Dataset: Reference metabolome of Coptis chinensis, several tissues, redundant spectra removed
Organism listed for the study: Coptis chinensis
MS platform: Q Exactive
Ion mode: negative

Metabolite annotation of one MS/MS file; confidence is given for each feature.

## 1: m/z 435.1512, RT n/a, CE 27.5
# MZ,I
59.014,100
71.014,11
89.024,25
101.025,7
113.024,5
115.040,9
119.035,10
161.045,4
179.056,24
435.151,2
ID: Composition C18H27O12-; not identified further. Likely class: Prenol lipids. Confidence 1.00.
Fragment ions: 435.151 precursor; 179.056 C6H11O6-; 119.035 C4H7O4-; 115.040 C5H7O3-; 113.024 C5H5O3-; 101.025 C4H5O3-; 89.024 C3H5O3-; 71.014 C3H3O2-; 59.014 C2H3O2-

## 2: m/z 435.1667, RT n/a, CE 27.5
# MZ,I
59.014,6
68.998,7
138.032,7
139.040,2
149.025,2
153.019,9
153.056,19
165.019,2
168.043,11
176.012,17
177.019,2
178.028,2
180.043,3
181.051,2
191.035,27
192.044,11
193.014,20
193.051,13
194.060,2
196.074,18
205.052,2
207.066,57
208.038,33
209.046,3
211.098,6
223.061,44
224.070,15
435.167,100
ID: Ion C22H27O9-, likely [M-H]- of C22H28O9; structure open. Confidence 0.96.
Fragment ions: 435.167 precursor; 224.070 C11H12O5-•; 223.061 C11H11O5-; 211.098 C11H15O4-; 209.046 C10H9O5-; 208.038 C10H8O5-•; 207.066 C11H11O4-; 196.074 C10H12O4-•; 193.051 C10H9O4-; 193.014 C9H5O5-; 192.044 C10H8O4-•; 191.035 C10H7O4-; 181.051 C9H9O4-; 168.043 C8H8O4-•; 165.019 C8H5O4-; 153.056 C8H9O3-; 153.019 C7H5O4-; 138.032 C7H6O3-•; 68.998 C3HO2-; 59.014 C2H3O2-
Candidates for C22H28O9 [M-H]-, with the chance of each: COc1cc(C(=O)C(CO)Oc2c(OC)cc(CCCO)cc2OC)cc(OC)c1O (in silico), p=0.10; other, p=0.90

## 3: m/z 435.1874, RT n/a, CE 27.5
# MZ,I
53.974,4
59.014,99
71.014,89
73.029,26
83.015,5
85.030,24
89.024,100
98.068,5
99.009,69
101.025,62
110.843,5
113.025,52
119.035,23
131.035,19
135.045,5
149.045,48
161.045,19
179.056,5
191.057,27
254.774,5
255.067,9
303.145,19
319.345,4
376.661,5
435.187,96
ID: Composition C19H31O11-; not identified further. Confidence 1.00.
Fragment ions: 435.187 precursor; 303.145 C14H23O7- loss of C5H8O4; 191.057 C7H11O6-; 179.056 C6H11O6-; 161.045 C6H9O5-; 149.045 C5H9O5-; 135.045 C8H7O2-; 131.035 C5H7O4-; 119.035 C4H7O4-; 113.025 C5H5O3-; 101.025 C4H5O3-; 99.009 C4H3O3-; 89.024 C3H5O3-; 85.030 C4H5O2-; 83.015 C4H3O2-; 73.029 C3H5O2-; 71.014 C3H3O2-; 59.014 C2H3O2-

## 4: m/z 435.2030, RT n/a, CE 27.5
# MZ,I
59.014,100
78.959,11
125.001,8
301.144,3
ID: Composition C23H31O8-; not identified further. Confidence 0.91.
Fragment ions: 59.014 C2H3O2-

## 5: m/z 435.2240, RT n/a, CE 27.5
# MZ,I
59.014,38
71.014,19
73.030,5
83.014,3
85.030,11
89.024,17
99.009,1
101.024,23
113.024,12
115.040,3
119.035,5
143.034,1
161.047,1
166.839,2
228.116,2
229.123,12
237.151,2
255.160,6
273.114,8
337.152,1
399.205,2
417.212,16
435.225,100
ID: Ion C20H35O10-, likely [M-H]- of C20H36O10; structure open. Confidence 0.96.
Fragment ions: 435.225 precursor; 417.212 C20H33O9- loss of H2O; 255.160 C14H23O4- loss of C6H12O6; 237.151 C14H21O3- loss of C6H14O7; 229.123 C15H17O2-; 119.035 C4H7O4-; 115.040 C5H7O3-; 113.024 C5H5O3-; 101.024 C4H5O3-; 89.024 C3H5O3-; 85.030 C4H5O2-; 83.014 C4H3O2-; 73.030 C3H5O2-; 71.014 C3H3O2-; 59.014 C2H3O2-

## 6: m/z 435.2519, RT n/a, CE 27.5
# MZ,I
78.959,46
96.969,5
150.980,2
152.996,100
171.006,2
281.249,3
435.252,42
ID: LPA 18:1, C21H41O7P, [M-H]- (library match).
Fragment ions: 435.252 precursor; 281.249 C18H33O2- loss of C3H7O5P; 171.006 C3H8O6P-; 152.996 C3H6O5P-; 96.969 H2O4P-; 78.959 O3P-

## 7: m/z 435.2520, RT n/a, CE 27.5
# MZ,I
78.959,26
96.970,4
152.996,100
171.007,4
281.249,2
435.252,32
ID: Lipid LPA 18:1 (C21H41O7P, [M-H]-), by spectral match. Belongs to lysophosphatidic acid.
Fragment ions: 435.252 precursor; 281.249 C18H33O2- loss of C3H7O5P; 171.007 C3H8O6P-; 152.996 C3H6O5P-; 96.970 H2O4P-; 78.959 O3P-

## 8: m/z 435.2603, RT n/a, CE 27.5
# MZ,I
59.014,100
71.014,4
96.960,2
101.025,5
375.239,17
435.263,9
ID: Best ion formula, uncertain: C21H39O9-. Confidence 0.77.
Fragment ions: 435.263 precursor; 375.239 C19H35O7- loss of C2H4O2; 101.025 C4H5O3-; 71.014 C3H3O2-; 59.014 C2H3O2-

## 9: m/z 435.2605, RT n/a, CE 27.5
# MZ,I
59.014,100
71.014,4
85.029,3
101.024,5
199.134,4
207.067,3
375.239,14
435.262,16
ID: Best ion formula, uncertain: C21H39O9-. Confidence 0.77.
Fragment ions: 435.262 precursor; 375.239 C19H35O7- loss of C2H4O2; 101.024 C4H5O3-; 59.014 C2H3O2-

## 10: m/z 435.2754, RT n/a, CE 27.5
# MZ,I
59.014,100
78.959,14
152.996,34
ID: Composition C25H39O6-; not identified further. Confidence 0.97.
Fragment ions: 59.014 C2H3O2-

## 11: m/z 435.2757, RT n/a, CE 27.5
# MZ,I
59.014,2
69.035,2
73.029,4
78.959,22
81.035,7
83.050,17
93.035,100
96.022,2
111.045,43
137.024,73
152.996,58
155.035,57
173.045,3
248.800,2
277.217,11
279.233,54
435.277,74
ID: Composition C25H39O6-; not identified further. Confidence 0.99.
Fragment ions: 435.277 precursor; 279.233 C18H31O2- loss of C7H8O4; 277.217 C18H29O2- loss of C7H10O4; 155.035 C7H7O4-; 137.024 C7H5O3-; 111.045 C6H7O2-; 93.035 C6H5O-; 83.050 C5H7O-; 81.035 C5H5O-; 73.029 C3H5O2-

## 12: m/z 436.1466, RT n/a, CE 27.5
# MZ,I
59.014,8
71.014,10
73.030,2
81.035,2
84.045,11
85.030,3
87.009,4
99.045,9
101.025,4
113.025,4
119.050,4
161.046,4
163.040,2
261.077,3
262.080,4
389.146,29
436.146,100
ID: Precursor ion composition C17H26NO12-; no structure assigned.
Fragment ions: 436.146 precursor; 261.077 C14H13O5- loss of C3H13NO7; 163.040 C9H7O3-; 161.046 C6H9O5-; 119.050 C8H7O-; 113.025 C5H5O3-; 101.025 C4H5O3-; 99.045 C5H7O2-; 87.009 C3H3O3-; 85.030 C4H5O2-; 84.045 C4H6NO-; 81.035 C5H5O-; 73.030 C3H5O2-; 71.014 C3H3O2-; 59.014 C2H3O2-

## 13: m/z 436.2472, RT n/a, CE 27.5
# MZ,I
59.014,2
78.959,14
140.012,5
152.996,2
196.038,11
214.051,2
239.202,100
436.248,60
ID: LPE 15:1, C20H40NO7P, [M-H]-; lysophosphatidylethanolamine by its class-specific fragments.
Fragment ions: 436.248 precursor; 239.202 C15H27O2- loss of C5H12NO5P; 196.038 C5H11NO5P-; 140.012 C2H7NO4P-; 78.959 O3P-

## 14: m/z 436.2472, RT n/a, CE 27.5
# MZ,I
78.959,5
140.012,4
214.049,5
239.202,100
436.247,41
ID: lysophosphatidylethanolamine; LPE 15:1; C20H40NO7P; [M-H]-.
Fragment ions: 436.247 precursor; 239.202 C15H27O2- loss of C5H12NO5P; 214.049 C5H13NO6P-; 78.959 O3P-

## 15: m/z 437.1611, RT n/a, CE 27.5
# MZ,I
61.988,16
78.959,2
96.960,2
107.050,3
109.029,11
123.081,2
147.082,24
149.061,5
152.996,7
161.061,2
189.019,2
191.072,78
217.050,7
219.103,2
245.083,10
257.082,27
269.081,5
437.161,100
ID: Composition C25H25O7-; not identified further. Confidence 0.99.
Fragment ions: 437.161 precursor; 257.082 C15H13O4- loss of C10H12O3; 245.083 C14H13O4- loss of C11H12O3; 217.050 C12H9O4-; 191.072 C11H11O3-; 149.061 C9H9O2-; 147.082 C10H11O-; 109.029 C6H5O2-

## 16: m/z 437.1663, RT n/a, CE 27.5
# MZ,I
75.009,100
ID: Composition C18H29O12-; not identified further. Confidence 0.93.
Fragment ions: 75.009 C2H3O3-

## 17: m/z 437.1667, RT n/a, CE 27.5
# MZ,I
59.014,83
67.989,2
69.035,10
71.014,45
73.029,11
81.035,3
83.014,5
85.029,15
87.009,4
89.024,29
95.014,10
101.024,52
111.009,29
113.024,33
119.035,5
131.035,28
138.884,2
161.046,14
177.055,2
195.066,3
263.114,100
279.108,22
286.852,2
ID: Best ion formula, uncertain: C18H29O12-. Confidence 0.83.
Fragment ions: 279.108 C11H19O8- loss of C7H10O4; 263.114 C11H19O7- loss of C7H10O5; 161.046 C6H9O5-; 131.035 C5H7O4-; 119.035 C4H7O4-; 113.024 C5H5O3-; 111.009 C5H3O3-; 101.024 C4H5O3-; 95.014 C5H3O2-; 89.024 C3H5O3-; 85.029 C4H5O2-; 83.014 C4H3O2-; 73.029 C3H5O2-; 71.014 C3H3O2-; 69.035 C4H5O-; 59.014 C2H3O2-

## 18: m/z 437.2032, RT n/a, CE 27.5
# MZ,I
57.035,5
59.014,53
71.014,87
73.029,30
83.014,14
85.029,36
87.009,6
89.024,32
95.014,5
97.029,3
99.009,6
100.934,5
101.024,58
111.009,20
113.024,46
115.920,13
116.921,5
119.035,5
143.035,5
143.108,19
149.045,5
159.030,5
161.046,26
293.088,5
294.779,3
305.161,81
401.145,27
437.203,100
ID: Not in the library, but it fragments like 1-Octen-3-yl primeveroside (C=CC(CCCCC)OC1OC(COC2OCC(O)C(O)C2O)C(O)C(O)C1O) offset by +15.9949 = +O. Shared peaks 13, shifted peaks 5. That gives C19H34O11 ([M-H]-). Reads as an extra oxygen (hydroxylated or oxidized form). The scaffold is a hypothesis.
Fragment ions: 437.203 precursor; 305.161 C14H25O7- loss of C5H8O4; 293.088 C11H17O9- loss of C8H16O2; 161.046 C6H9O5-; 159.030 C6H7O5-; 149.045 C5H9O5-; 143.108 C8H15O2-; 143.035 C6H7O4-; 119.035 C4H7O4-; 113.024 C5H5O3-; 111.009 C5H3O3-; 101.024 C4H5O3-; 99.009 C4H3O3-; 97.029 C5H5O2-; 95.014 C5H3O2-; 89.024 C3H5O3-; 87.009 C3H3O3-; 85.029 C4H5O2-; 83.014 C4H3O2-; 73.029 C3H5O2-; 71.014 C3H3O2-; 59.014 C2H3O2-; 57.035 C3H5O-

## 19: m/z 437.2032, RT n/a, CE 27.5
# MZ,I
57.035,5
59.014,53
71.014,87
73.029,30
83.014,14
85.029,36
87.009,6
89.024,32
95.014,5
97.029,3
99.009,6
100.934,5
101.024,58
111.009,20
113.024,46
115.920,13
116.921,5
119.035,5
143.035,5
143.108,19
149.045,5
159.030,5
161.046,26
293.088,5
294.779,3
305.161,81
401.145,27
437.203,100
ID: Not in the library, but it fragments like 1-Octen-3-yl primeveroside (C=CC(CCCCC)OC1OC(COC2OCC(O)C(O)C2O)C(O)C(O)C1O) offset by +15.9949 = +O. (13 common, 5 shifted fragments) So [M-H]- of C19H34O11. Probably an extra oxygen (hydroxylated or oxidized form); the site is not known. The scaffold is a hypothesis.
Fragment ions: 437.203 precursor; 305.161 C14H25O7- loss of C5H8O4; 293.088 C11H17O9- loss of C8H16O2; 161.046 C6H9O5-; 159.030 C6H7O5-; 149.045 C5H9O5-; 143.108 C8H15O2-; 143.035 C6H7O4-; 119.035 C4H7O4-; 113.024 C5H5O3-; 111.009 C5H3O3-; 101.024 C4H5O3-; 99.009 C4H3O3-; 97.029 C5H5O2-; 95.014 C5H3O2-; 89.024 C3H5O3-; 87.009 C3H3O3-; 85.029 C4H5O2-; 83.014 C4H3O2-; 73.029 C3H5O2-; 71.014 C3H3O2-; 59.014 C2H3O2-; 57.035 C3H5O-

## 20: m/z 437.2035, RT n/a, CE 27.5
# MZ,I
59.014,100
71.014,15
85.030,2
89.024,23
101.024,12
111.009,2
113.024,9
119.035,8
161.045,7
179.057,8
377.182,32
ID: Level 3: related to the [M+CH3COO]- ion of 2-(hydroxymethyl)-6-[[(1R,4S)-2,2,4-trimethyl-3-oxabicyclo[2.2.2]octan-5-yl]oxy]oxane-3,4,5-triol, CC1(C)OC2(C)CCC1CC2OC1OC(CO)C(O)C(O)C1O, with +CH2O2 (+46.0055 Da). (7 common, 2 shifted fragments) Ion C19H33O11-, neutral C17H30O9.
Fragment ions: 377.182 C17H29O9- loss of C2H4O2; 161.045 C6H9O5-; 119.035 C4H7O4-; 113.024 C5H5O3-; 101.024 C4H5O3-; 89.024 C3H5O3-; 85.030 C4H5O2-; 71.014 C3H3O2-; 59.014 C2H3O2-

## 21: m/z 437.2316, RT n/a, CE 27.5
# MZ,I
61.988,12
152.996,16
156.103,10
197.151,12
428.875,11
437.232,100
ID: No confident match or formula.

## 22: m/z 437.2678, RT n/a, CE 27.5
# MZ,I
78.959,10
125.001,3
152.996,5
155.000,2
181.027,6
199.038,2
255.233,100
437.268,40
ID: Composition C21H42O7P-; not identified further. Likely class: Glycerophospholipids. Confidence 1.00.
Fragment ions: 437.268 precursor; 255.233 C16H31O2- loss of C5H11O5P; 181.027 C5H10O5P-; 152.996 C3H6O5P-; 78.959 O3P-
